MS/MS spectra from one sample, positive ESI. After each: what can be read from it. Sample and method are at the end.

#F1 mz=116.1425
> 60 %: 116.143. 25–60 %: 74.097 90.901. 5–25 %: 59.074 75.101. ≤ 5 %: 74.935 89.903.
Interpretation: Ion formula C7H18N+; adduct and structure open. Likely class: Organonitrogen compounds. It comes off at 0.5 min.
Peaks: 116.143 C7H18N+ (precursor); 74.097 C4H12N+ loss of C3H6

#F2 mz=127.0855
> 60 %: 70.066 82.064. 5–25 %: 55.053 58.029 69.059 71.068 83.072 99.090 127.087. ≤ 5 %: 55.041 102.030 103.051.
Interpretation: Ion formula C6H11N2O+; adduct and structure open. It comes off at 0.5 min.
Peaks: 127.087 C6H11N2O+ (precursor); 99.090 C5H11N2+ loss of CO; 82.064 C5H8N+ loss of CH3NO; 70.066 C4H8N+ loss of C2H3NO; 58.029 C2H4NO+ loss of C4H7N; 55.053 C4H7+ loss of C2H4N2O

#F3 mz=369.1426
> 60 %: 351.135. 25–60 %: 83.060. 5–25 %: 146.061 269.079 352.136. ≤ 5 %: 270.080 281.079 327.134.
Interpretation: C20H21N2O5+ fits the precursor and fragments; [M+H]+ of C20H20N2O5. Structure not assigned. It comes off at 1.6 min.
Peaks: 351.135 C20H19N2O4+ loss of H2O; 269.079 C16H13O4+; 146.061 C9H8NO+; 83.060 C4H7N2+

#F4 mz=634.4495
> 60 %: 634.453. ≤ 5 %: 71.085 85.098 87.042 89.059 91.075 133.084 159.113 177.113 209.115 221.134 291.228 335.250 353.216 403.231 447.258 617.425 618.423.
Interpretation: Ion formula C33H64NO10+; adduct and structure open. It comes off at 2.5 min.
Peaks: 634.453 C33H64NO10+ (precursor); 618.423 C32H60NO10+ loss of CH4; 617.425 C33H61O10+ loss of NH3; 447.258 C22H39O9+; 403.231 C20H35O8+; 353.216 C16H33O8+; 209.115 C12H17O3+; 177.113 C8H17O4+; 133.084 C6H13O3+; 91.075 C4H11O2+; 89.059 C4H9O2+; 71.085 C5H11+

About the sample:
Organism or sample type: Antarctic bacteria
Instrument: Agilent QTOF
Treatment: sodium nitroprusside (SNP)
Title: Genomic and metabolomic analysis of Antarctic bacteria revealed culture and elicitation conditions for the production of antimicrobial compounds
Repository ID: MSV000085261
